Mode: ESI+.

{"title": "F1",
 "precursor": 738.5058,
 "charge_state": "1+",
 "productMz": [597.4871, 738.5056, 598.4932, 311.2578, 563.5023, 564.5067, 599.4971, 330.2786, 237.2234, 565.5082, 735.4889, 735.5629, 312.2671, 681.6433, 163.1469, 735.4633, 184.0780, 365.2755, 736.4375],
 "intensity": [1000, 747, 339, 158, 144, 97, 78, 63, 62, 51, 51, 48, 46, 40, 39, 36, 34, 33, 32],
 "label": ["", "precursor", "", "C22H33N+•", "", "", "", "", "", "", "", "", "C22H34N+", "", "", "", "", "", ""]}
phosphatidylethanolamine; PE 36:5; C41H72NO8P; [M+H]+. Retention 753 s.

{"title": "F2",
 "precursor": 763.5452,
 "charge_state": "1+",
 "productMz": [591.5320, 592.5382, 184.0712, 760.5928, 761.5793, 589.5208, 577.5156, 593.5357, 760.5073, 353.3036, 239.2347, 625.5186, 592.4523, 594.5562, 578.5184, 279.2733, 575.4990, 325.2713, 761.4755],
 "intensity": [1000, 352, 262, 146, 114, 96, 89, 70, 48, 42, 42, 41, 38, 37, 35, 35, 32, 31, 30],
 "label": ["C38H71O4+", "", "C9H12O4+•", "", "", "", "C37H69O4+", "", "", "C22H41O3+", "C16H31O+", "", "", "", "", "", "", "", ""]}
Tentative composition C41H80O10P+. Retention 692 s.

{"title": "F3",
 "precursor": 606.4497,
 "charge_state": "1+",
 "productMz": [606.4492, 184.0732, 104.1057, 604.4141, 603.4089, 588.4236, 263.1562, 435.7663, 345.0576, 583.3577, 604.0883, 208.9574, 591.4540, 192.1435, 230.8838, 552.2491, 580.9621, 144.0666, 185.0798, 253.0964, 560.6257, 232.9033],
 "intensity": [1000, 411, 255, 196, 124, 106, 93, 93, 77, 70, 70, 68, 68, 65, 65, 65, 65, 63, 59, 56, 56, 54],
 "label": ["precursor", "C5H15NO4P+", "C5H14NO+", "", "", "", "", "", "", "", "", "", "", "", "", "", "", "", "C9H13O4+", "C13H18O3P+", "", ""]}
[M+H]+ of LPC 24:1, C32H64NO7P (rule-based lipid annotation). Retention 666 s.

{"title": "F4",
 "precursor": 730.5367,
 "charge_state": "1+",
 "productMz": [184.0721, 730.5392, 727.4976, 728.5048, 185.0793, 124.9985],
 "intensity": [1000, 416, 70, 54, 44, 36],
 "label": ["C5H15NO4P+", "precursor", "", "", "C9H13O4+", ""]}
C40H77NO8P+; most likely C40H76NO8P as [M+H]+. No structure assigned. Likely class: Glycerophospholipids. Confidence 0.97. Retention 784 s.

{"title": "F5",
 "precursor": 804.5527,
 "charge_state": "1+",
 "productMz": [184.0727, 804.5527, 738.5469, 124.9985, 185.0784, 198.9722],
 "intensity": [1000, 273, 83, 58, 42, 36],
 "label": ["C5H15NO4P+", "precursor", "", "C2H6O4P+", "", ""]}
[M+H]+ of PC 38:7, C46H78NO8P (rule-based lipid annotation). Retention 758 s.

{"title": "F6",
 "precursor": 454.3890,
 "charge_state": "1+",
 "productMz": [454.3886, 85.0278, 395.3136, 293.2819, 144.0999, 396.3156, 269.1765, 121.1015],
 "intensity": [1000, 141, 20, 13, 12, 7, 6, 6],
 "label": ["precursor", "C4H5O2+", "C24H43O4+ (C3H9N lost)", "C20H37O+", "", "", "", ""]}
acylcarnitine; CAR 20:1; C27H51NO4; [M+H]+. Retention 583 s.

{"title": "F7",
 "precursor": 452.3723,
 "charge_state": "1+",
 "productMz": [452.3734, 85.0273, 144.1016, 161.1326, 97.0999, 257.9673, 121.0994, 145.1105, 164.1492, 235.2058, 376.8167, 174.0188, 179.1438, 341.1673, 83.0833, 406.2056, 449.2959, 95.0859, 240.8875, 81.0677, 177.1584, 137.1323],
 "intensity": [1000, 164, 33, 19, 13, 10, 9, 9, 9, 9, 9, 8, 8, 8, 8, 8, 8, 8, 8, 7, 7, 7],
 "label": ["precursor", "C4H5O2+", "C7H14NO2+", "", "C7H13+", "", "", "", "", "", "", "", "", "", "", "", "", "C7H11+", "", "", "", "C10H17+"]}
Ion formula C27H50NO4+; adduct and structure open. Likely class: Fatty Acyls. Confidence 0.99. Retention 552 s.

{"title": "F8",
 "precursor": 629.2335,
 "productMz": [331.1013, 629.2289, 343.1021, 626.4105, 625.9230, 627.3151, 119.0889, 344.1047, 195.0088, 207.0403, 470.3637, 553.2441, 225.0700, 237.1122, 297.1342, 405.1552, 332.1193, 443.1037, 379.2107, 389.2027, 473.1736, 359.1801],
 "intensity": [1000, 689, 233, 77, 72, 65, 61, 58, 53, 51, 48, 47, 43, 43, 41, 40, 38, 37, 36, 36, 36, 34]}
Not annotated. Retention 693 s.

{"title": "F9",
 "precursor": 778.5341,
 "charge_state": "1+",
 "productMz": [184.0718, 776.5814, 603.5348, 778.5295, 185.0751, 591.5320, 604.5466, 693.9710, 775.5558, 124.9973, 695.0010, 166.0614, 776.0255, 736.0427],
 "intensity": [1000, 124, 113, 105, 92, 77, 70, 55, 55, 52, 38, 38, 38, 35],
 "label": ["C5H15NO4P+", "", "C42H69NO+•", "precursor", "", "C38H71O4+", "", "", "", "", "", "", "", ""]}
Level 3: PC 36:6 | C44H76NO8P | [M+H]+. Retention 741 s.

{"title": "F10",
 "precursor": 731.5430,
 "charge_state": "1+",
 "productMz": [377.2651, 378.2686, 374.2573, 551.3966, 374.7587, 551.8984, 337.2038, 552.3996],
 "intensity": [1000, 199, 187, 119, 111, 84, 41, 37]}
Ion formula C42H76NaO8+; adduct and structure open. Confidence 0.99. Retention 592 s.

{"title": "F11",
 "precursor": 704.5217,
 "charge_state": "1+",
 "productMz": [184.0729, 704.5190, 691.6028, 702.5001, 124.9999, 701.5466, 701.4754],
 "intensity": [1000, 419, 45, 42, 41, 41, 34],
 "label": ["C5H15NO4P+", "precursor", "", "", "C2H6O4P+", "", ""]}
[M+H]+ of PC 30:1, C38H74NO8P. Confidence 0.92. Retention 776 s.

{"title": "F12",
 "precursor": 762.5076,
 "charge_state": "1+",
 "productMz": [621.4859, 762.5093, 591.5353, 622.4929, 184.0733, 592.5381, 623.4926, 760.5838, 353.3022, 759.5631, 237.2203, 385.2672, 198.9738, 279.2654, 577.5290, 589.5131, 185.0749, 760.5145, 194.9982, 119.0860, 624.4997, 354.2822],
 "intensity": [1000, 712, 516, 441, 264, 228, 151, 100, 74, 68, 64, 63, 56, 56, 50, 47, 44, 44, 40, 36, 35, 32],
 "label": ["C41H65O4+", "precursor", "C41H69NO+•", "C37H69NO4P+", "", "", "", "", "C22H41O3+", "", "C16H29O+", "", "", "C19H35O+", "C41H69O+", "C38H69O4+", "", "", "", "", "", ""]}
Level 4: C43H73NO8P+. Retention 744 s.

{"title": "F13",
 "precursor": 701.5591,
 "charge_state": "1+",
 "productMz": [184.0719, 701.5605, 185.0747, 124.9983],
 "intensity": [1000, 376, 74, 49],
 "label": ["C5H15NO4P+", "precursor", "", ""]}
[M+H]+ of SM 34:2;O2, C39H77N2O6P. Confidence 0.99. Retention 720 s.

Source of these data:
Organism: Mus musculus
Mass spectrometer: maXis
Preparation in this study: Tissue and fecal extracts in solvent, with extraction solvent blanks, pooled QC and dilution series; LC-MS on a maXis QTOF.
Data set: CalTech murine model autism study
Keywords: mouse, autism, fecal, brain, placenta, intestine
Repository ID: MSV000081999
